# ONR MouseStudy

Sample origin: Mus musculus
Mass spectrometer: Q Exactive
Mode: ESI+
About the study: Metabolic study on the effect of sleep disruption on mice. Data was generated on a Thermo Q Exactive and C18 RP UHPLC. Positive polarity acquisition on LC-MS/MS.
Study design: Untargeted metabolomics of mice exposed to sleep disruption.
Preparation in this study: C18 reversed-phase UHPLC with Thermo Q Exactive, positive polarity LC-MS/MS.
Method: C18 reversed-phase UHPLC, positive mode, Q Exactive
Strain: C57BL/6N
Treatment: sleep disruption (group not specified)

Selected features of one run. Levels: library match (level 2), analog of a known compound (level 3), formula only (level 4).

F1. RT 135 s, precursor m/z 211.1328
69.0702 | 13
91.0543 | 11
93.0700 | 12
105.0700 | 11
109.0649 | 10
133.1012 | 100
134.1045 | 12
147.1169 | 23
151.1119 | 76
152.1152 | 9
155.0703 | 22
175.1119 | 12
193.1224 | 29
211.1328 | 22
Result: Putatively Jasmonic acid (C12H18O3, [M+H]+): C(C=CCC)C1C(=O)CCC1CC(=O)O.
Peak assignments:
- m/z 69.0702 C5H9+ (C7H10O3 lost)
- m/z 91.0543 C7H7+ (C5H12O3 lost)
- m/z 93.0700 C7H9+ (C5H10O3 lost)
- m/z 105.0700 C8H9+ (C4H10O3 lost)
- m/z 109.0649 C7H9O+ (C5H10O2 lost)
- m/z 133.1012 C10H13+ (C2H6O3 lost)
- m/z 147.1169 C11H15+ (CH2O2 + H2O lost)
- m/z 151.1119 C10H15O+ (C2H4O2 lost)
- m/z 155.0703 C8H11O3+ (C4H8 lost)
- m/z 175.1119 C12H15O+ (2 H2O lost)
- m/z 193.1224 C12H17O2+ (H2O lost)
- m/z 211.1328 C12H19O3+ precursor

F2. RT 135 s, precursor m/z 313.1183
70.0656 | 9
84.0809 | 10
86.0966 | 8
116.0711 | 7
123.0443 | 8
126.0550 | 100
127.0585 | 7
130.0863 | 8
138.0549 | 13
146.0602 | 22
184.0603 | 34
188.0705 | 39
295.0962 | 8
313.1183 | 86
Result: Likely formula C17H16N2O4 ([M+H]+, ion C17H17N2O4+). Confidence 0.99.
Ranked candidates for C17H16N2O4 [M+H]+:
- Calipyridone C, Cc1cc(O)cc(=O)n1C(Cc1c[nH]c2ccccc12)C(=O)O: 0.50
- 2-(2,6-dihydroxyanilino)-3-(1H-indol-3-yl)propanoic acid, O=C(O)C(Cc1c[nH]c2ccccc12)Nc1c(O)cccc1O: 0.03
- none of these: 0.47
Peak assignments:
- m/z 70.0656 C4H8N+
- m/z 84.0809 C5H10N+
- m/z 116.0711 C5H10NO2+ (C12H7NO2 lost)
- m/z 123.0443 C7H7O2+ (C10H10N2O2 lost)
- m/z 126.0550 C6H8NO2+ (C11H9NO2 lost)
- m/z 138.0549 C7H8NO2+ (C10H9NO2 lost)
- m/z 146.0602 C9H8NO+ (C8H9NO3 lost)
- m/z 184.0603 C8H10NO4+ (C9H7N lost)
- m/z 188.0705 C11H10NO2+ (C6H7NO2 lost)
- m/z 313.1183 C17H17N2O4+ precursor

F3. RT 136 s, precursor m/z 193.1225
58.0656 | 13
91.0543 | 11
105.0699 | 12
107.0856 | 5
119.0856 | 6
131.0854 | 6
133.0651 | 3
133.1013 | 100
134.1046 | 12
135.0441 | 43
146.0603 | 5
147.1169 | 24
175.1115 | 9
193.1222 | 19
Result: Composition C12H17O2+; not identified further. Confidence 1.00.
Ranked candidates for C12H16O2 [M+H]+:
- CC(=O)OC1CC2CC1C1CC=CC21: 0.11
- C=C(C)C1C=CC2(C)OC(=O)CC2C1: 0.06
- none of these: 0.83
Peak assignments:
- m/z 91.0543 C7H7+ (C5H10O2 lost)
- m/z 105.0699 C8H9+ (C4H8O2 lost)
- m/z 107.0856 C8H11+ (C4H6O2 lost)
- m/z 119.0856 C9H11+ (C3H6O2 lost)
- m/z 131.0854 C10H11+ (C2H6O2 lost)
- m/z 133.1013 C10H13+ (C2H4O2 lost)
- m/z 135.0441 C8H7O2+ (C4H10 lost)
- m/z 147.1169 C11H15+ (CH2O2 lost)
- m/z 175.1115 C12H15O+ (H2O lost)
- m/z 193.1222 C12H17O2+ precursor

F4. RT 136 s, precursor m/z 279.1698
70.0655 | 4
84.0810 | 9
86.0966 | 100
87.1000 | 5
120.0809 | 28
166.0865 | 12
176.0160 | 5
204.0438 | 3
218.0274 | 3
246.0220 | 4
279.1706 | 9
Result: H-Leu-Phe-OH, C15H22N2O3, [M+H]+, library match (level 2). SMILES c1ccccc1CC(NC(=O)C(N)CC(C)C)C(=O)O No standard was run, so an isomer is possible.
Peak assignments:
- m/z 70.0655 C4H8N+
- m/z 84.0810 C5H10N+ (C10H13NO3 lost)
- m/z 86.0966 C5H12N+ (C10H11NO3 lost)
- m/z 120.0809 C8H10N+ (C7H13NO3 lost)
- m/z 166.0865 C9H12NO2+ (C6H11NO lost)
- m/z 279.1706 C15H23N2O3+ precursor

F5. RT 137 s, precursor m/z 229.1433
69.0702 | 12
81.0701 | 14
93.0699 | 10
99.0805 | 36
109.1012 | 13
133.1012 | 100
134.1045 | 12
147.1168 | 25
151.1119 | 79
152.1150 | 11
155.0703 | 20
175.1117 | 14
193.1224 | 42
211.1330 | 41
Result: Likely formula C12H20O4 ([M+H]+, ion C12H21O4+). Confidence 0.93.
Ranked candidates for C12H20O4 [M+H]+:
- 11-hydroxy-9,10-dihydrojasmonic acid, CC(O)CCCC1C(=O)CCC1CC(=O)O: 0.09
- 12-hydroxy-9,10-dihydrojasmonic acid, O=C(O)CC1CCC(=O)C1CCCCCO: 0.06
- CCC(O)CCC1C(=O)CCC1CC(=O)O (in silico): 0.03
- none of these: 0.82
Peak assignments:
- m/z 69.0702 C5H9+ (C7H12O4 lost)
- m/z 81.0701 C6H9+ (C6H12O4 lost)
- m/z 93.0699 C7H9+ (C5H12O4 lost)
- m/z 99.0805 C6H11O+ (C6H10O3 lost)
- m/z 109.1012 C8H13+ (C4H8O4 lost)
- m/z 133.1012 C10H13+ (C2H8O4 lost)
- m/z 147.1168 C11H15+ (CH6O4 lost)
- m/z 151.1119 C10H15O+ (C2H6O3 lost)
- m/z 155.0703 C8H11O3+ (C4H10O lost)
- m/z 175.1117 C12H15O+ (3 H2O lost)
- m/z 193.1224 C12H17O2+ (2 H2O lost)
- m/z 211.1330 C12H19O3+ (H2O lost)

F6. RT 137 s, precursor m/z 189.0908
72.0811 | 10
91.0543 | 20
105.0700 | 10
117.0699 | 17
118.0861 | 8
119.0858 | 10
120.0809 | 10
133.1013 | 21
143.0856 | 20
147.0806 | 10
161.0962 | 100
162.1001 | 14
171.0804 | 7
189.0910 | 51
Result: Composition C12H13O2+; not identified further. Confidence 1.00.
Peak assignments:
- m/z 91.0543 C7H7+ (C5H6O2 lost)
- m/z 105.0700 C8H9+ (C4H4O2 lost)
- m/z 117.0699 C9H9+ (C3H4O2 lost)
- m/z 119.0858 C9H11+ (C3H2O2 lost)
- m/z 133.1013 C10H13+ (C2O2 lost)
- m/z 143.0856 C11H11+ (CH2O2 lost)
- m/z 147.0806 C10H11O+ (C2H2O lost)
- m/z 161.0962 C11H13O+ (CO lost)
- m/z 171.0804 C12H11O+ (H2O lost)
- m/z 189.0910 C12H13O2+ precursor

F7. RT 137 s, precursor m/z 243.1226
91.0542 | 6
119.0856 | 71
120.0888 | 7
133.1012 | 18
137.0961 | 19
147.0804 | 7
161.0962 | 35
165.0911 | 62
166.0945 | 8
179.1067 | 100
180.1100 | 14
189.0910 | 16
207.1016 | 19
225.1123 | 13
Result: Composition C12H19O5+; not identified further. Confidence 1.00.
Peak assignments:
- m/z 91.0542 C7H7+ (C5H12O5 lost)
- m/z 119.0856 C9H11+ (C3H8O5 lost)
- m/z 133.1012 C10H13+ (C2H6O5 lost)
- m/z 137.0961 C9H13O+ (C3H6O4 lost)
- m/z 147.0804 C10H11O+ (C2H8O4 lost)
- m/z 161.0962 C11H13O+ (CH6O4 lost)
- m/z 165.0911 C10H13O2+ (C2H6O3 lost)
- m/z 179.1067 C11H15O2+ (CH2O2 + H2O lost)
- m/z 189.0910 C12H13O2+ (3 H2O lost)
- m/z 207.1016 C12H15O3+ (2 H2O lost)
- m/z 225.1123 C12H17O4+ (H2O lost)

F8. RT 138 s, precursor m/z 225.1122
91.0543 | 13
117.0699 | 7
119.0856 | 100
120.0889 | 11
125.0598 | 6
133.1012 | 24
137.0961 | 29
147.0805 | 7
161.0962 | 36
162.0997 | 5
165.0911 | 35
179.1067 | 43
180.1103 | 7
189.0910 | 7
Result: Composition C12H17O4+; not identified further. Confidence 1.00.
Peak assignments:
- m/z 91.0543 C7H7+ (C5H10O4 lost)
- m/z 117.0699 C9H9+ (C3H8O4 lost)
- m/z 119.0856 C9H11+ (C3H6O4 lost)
- m/z 125.0598 C7H9O2+ (C5H8O2 lost)
- m/z 133.1012 C10H13+ (C2H4O4 lost)
- m/z 137.0961 C9H13O+ (C3H4O3 lost)
- m/z 147.0805 C10H11O+ (C2H6O3 lost)
- m/z 161.0962 C11H13O+ (CH2O2 + H2O lost)
- m/z 165.0911 C10H13O2+ (C2H4O2 lost)
- m/z 179.1067 C11H15O2+ (CH2O2 lost)
- m/z 189.0910 C12H13O2+ (2 H2O lost)

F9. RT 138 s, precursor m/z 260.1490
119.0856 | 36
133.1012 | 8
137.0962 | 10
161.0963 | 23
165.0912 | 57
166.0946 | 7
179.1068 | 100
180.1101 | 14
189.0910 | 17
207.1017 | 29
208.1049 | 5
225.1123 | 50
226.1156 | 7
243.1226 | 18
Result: Likely formula C12H18O5 ([M+NH4]+, ion C12H22NO5+). Confidence 0.98.
Peak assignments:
- m/z 119.0856 C9H11+ (C3H11NO5 lost)
- m/z 133.1012 C10H13+ (C2H9NO5 lost)
- m/z 137.0962 C9H13O+ (C3H9NO4 lost)
- m/z 161.0963 C11H13O+ (CH9NO4 lost)
- m/z 165.0912 C10H13O2+ (C2H9NO3 lost)
- m/z 179.1068 C11H15O2+ (CH7NO3 lost)
- m/z 189.0910 C12H13O2+ (H9NO3 lost)
- m/z 207.1017 C12H15O3+ (2 H2O + NH3 lost)
- m/z 225.1123 C12H17O4+ (H2O + NH3 lost)
- m/z 243.1226 C12H19O5+ (NH3 lost)

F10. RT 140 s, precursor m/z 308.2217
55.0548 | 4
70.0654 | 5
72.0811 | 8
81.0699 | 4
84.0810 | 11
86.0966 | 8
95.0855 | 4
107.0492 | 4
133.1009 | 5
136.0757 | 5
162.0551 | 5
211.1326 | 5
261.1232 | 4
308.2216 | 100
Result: Composition C18H30NO3+; not identified further. Confidence 0.98.
Peak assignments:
- m/z 55.0548 C4H7+
- m/z 70.0654 C4H8N+
- m/z 72.0811 C4H10N+
- m/z 81.0699 C6H9+
- m/z 84.0810 C5H10N+
- m/z 86.0966 C5H12N+
- m/z 95.0855 C7H11+
- m/z 107.0492 C7H7O+
- m/z 133.1009 C10H13+ (C8H17NO3 lost)
- m/z 136.0757 C8H10NO+ (C10H20O2 lost)
- m/z 162.0551 C9H8NO2+ (C9H22O lost)
- m/z 211.1326 C12H19O3+ (C6H11N lost)
- m/z 308.2216 C18H30NO3+ precursor

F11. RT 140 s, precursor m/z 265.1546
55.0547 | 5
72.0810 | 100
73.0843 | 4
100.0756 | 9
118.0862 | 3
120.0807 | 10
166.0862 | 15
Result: Valylphenylalanine, C14H20N2O3, [M+H]+, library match (level 2). SMILES CC(C)C(N)C(=O)NC(Cc1ccccc1)C(=O)O.
Peak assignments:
- m/z 55.0547 C4H7+
- m/z 72.0810 C4H10N+ valine immonium
- m/z 100.0756 C5H10NO+ (C9H11NO2 lost)
- m/z 120.0807 C8H10N+ phenylalanine immonium
- m/z 166.0862 C9H12NO2+ (C5H9NO lost)

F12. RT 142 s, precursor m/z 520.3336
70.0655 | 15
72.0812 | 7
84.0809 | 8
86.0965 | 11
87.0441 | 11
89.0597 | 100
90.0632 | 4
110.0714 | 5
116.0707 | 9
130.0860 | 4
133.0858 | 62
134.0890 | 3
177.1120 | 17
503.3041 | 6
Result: Composition C22H50NO12+; not identified further. Confidence 0.98.
Peak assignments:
- m/z 87.0441 C4H7O2+
- m/z 89.0597 C4H9O2+
- m/z 133.0858 C6H13O3+
- m/z 177.1120 C8H17O4+
- m/z 503.3041 C22H47O12+ (NH3 lost)

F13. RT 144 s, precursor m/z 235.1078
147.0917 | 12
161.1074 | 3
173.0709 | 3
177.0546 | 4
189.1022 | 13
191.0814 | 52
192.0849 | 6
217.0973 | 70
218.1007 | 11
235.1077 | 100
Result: Composition C12H15N2O3+; not identified further. Confidence 1.00.
Peak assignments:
- m/z 147.0917 C9H11N2+ (C3H4O3 lost)
- m/z 161.1074 C10H13N2+ (C2H2O3 lost)
- m/z 173.0709 C10H9N2O+ (C2H6O2 lost)
- m/z 177.0546 C10H9O3+ (C2H6N2 lost)
- m/z 189.1022 C11H13N2O+ (CH2O2 lost)
- m/z 191.0814 C10H11N2O2+ (C2H4O lost)
- m/z 217.0973 C12H13N2O2+ (H2O lost)
- m/z 235.1077 C12H15N2O3+ precursor

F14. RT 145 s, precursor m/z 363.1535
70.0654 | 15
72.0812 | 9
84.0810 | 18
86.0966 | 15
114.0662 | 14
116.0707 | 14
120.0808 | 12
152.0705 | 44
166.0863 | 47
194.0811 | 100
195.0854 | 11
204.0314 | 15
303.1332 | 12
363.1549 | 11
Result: Likely formula C18H22N2O6 ([M+H]+, ion C18H23N2O6+). Confidence 0.94.
Peak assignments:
- m/z 70.0654 C4H8N+
- m/z 72.0812 C4H10N+
- m/z 84.0810 C5H10N+
- m/z 86.0966 C5H12N+
- m/z 116.0707 C5H10NO2+
- m/z 120.0808 C8H10N+
- m/z 152.0705 C8H10NO2+
- m/z 166.0863 C9H12NO2+ (C9H11NO4 lost)
- m/z 194.0811 C10H12NO3+ (C8H11NO3 lost)
- m/z 303.1332 C16H19N2O4+ (C2H4O2 lost)
- m/z 363.1549 C18H23N2O6+ precursor

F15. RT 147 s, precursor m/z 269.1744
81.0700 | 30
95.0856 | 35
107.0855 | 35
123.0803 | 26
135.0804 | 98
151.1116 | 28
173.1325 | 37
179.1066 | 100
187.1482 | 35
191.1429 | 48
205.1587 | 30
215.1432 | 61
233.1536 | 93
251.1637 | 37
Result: Likely formula C15H24O4 ([M+H]+, ion C15H25O4+). Confidence 0.87.
Ranked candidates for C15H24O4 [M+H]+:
- Deoxydihydro-artemisinin, CC1CCC2C(C)C(O)OC3OC4(C)CCC1C32O4: 0.10
- CC1CCC2C(C)COC3OC4(C)CCC1C32OO4: 0.03
- none of these: 0.87
Peak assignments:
- m/z 81.0700 C6H9+ (C9H16O4 lost)
- m/z 95.0856 C7H11+ (C8H14O4 lost)
- m/z 107.0855 C8H11+ (C7H14O4 lost)
- m/z 123.0803 C8H11O+ (C7H14O3 lost)
- m/z 135.0804 C9H11O+ (C6H14O3 lost)
- m/z 151.1116 C10H15O+ (C5H10O3 lost)
- m/z 173.1325 C13H17+ (C2H8O4 lost)
- m/z 179.1066 C11H15O2+ (C4H10O2 lost)
- m/z 187.1482 C14H19+ (CH6O4 lost)
- m/z 191.1429 C13H19O+ (C2H6O3 lost)
- m/z 205.1587 C14H21O+ (CH2O2 + H2O lost)
- m/z 215.1432 C15H19O+ (3 H2O lost)
- m/z 233.1536 C15H21O2+ (2 H2O lost)
- m/z 251.1637 C15H23O3+ (H2O lost)

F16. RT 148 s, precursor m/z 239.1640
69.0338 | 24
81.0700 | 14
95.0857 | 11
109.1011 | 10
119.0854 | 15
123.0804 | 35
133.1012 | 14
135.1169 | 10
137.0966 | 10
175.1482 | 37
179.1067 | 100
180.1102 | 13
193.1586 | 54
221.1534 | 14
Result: Likely formula C14H22O3 ([M+H]+, ion C14H23O3+). Confidence 0.94.
Peak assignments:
- m/z 69.0338 C4H5O+ (C10H18O2 lost)
- m/z 81.0700 C6H9+ (C8H14O3 lost)
- m/z 95.0857 C7H11+ (C7H12O3 lost)
- m/z 109.1011 C8H13+ (C6H10O3 lost)
- m/z 119.0854 C9H11+ (C5H12O3 lost)
- m/z 123.0804 C8H11O+ (C6H12O2 lost)
- m/z 133.1012 C10H13+ (C4H10O3 lost)
- m/z 135.1169 C10H15+ (C4H8O3 lost)
- m/z 137.0966 C9H13O+ (C5H10O2 lost)
- m/z 175.1482 C13H19+ (CH2O2 + H2O lost)
- m/z 179.1067 C11H15O2+ (C3H8O lost)
- m/z 193.1586 C13H21O+ (CH2O2 lost)
- m/z 221.1534 C14H21O2+ (H2O lost)

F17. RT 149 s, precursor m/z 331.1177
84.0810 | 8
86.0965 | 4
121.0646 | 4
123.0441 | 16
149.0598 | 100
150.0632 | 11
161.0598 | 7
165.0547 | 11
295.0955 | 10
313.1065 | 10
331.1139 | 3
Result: Likely formula C18H18O6 ([M+H]+, ion C18H19O6+). Class: Furanoid lignans. Confidence 0.98.
Ranked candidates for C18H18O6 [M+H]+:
- 3,4-bis[(3,4-dihydroxyphenyl)methyl]oxolan-2-one, O=C1OCC(Cc2ccc(O)c(O)c2)C1Cc1ccc(O)c(O)c1: 0.13
- O=C1OCC(Cc2cc(O)cc(O)c2)C1Cc1cc(O)cc(O)c1 (in silico): 0.06
- none of these: 0.81
Peak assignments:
- m/z 121.0646 C8H9O+
- m/z 123.0441 C7H7O2+
- m/z 149.0598 C9H9O2+ (C9H10O4 lost)
- m/z 161.0598 C10H9O2+ (C8H10O4 lost)
- m/z 165.0547 C9H9O3+ (C9H10O3 lost)
- m/z 295.0955 C18H15O4+ (2 H2O lost)
- m/z 313.1065 C18H17O5+ (H2O lost)
- m/z 331.1139 C18H19O6+ precursor

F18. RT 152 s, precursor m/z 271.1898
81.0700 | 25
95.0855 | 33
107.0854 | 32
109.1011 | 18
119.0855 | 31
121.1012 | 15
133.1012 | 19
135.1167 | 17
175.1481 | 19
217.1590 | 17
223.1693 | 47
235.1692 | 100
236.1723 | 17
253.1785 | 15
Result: Likely formula C15H26O4 ([M+H]+, ion C15H27O4+). Confidence 0.90.
Ranked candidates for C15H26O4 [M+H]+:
- CC1CCC2C(C)(C)CC(C)(CO)C2(O)C1C(=O)O: 0.05
- CC1(CO)C(O)CCC2(C)C1CCCC21OCCO1: 0.05
- none of these: 0.90
Peak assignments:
- m/z 81.0700 C6H9+ (C9H18O4 lost)
- m/z 95.0855 C7H11+ (C8H16O4 lost)
- m/z 107.0854 C8H11+ (C7H16O4 lost)
- m/z 109.1011 C8H13+ (C7H14O4 lost)
- m/z 119.0855 C9H11+ (C6H16O4 lost)
- m/z 133.1012 C10H13+ (C5H14O4 lost)
- m/z 135.1167 C10H15+ (C5H12O4 lost)
- m/z 175.1481 C13H19+ (C2H8O4 lost)
- m/z 217.1590 C15H21O+ (3 H2O lost)
- m/z 223.1693 C14H23O2+ (CH4O2 lost)
- m/z 235.1692 C15H23O2+ (2 H2O lost)
- m/z 253.1785 C15H25O3+ (H2O lost)

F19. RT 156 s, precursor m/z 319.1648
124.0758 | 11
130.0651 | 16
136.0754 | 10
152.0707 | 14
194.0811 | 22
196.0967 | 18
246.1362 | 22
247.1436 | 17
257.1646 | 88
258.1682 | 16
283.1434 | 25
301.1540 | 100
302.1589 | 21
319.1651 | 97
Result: Likely formula C17H22N2O4 ([M+H]+, ion C17H23N2O4+). Confidence 0.91.
Peak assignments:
- m/z 124.0758 C7H10NO+ (C10H13NO3 lost)
- m/z 130.0651 C9H8N+ (C8H15NO4 lost)
- m/z 136.0754 C8H10NO+ (C9H13NO3 lost)
- m/z 152.0707 C8H10NO2+ (C9H13NO2 lost)
- m/z 194.0811 C10H12NO3+ (C7H11NO lost)
- m/z 196.0967 C10H14NO3+ (C7H9NO lost)
- m/z 246.1362 C14H18N2O2+•
- m/z 247.1436 C14H19N2O2+ (C3H4O2 lost)
- m/z 257.1646 C16H21N2O+ (CH2O3 lost)
- m/z 283.1434 C17H19N2O2+ (2 H2O lost)
- m/z 301.1540 C17H21N2O3+ (H2O lost)
- m/z 319.1651 C17H23N2O4+ precursor

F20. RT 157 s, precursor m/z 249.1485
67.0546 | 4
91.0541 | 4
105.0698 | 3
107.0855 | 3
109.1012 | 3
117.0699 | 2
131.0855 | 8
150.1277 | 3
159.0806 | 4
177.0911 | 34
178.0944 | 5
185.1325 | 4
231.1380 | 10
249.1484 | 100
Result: Composition C15H21O3+; not identified further. Confidence 1.00.
Peak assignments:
- m/z 67.0546 C5H7+ (C10H14O3 lost)
- m/z 91.0541 C7H7+ (C8H14O3 lost)
- m/z 105.0698 C8H9+ (C7H12O3 lost)
- m/z 107.0855 C8H11+ (C7H10O3 lost)
- m/z 109.1012 C8H13+ (C7H8O3 lost)
- m/z 117.0699 C9H9+ (C6H12O3 lost)
- m/z 131.0855 C10H11+ (C5H10O3 lost)
- m/z 159.0806 C11H11O+ (C4H10O2 lost)
- m/z 177.0911 C11H13O2+ (C4H8O lost)
- m/z 185.1325 C14H17+ (CH2O2 + H2O lost)
- m/z 231.1380 C15H19O2+ (H2O lost)
- m/z 249.1484 C15H21O3+ precursor
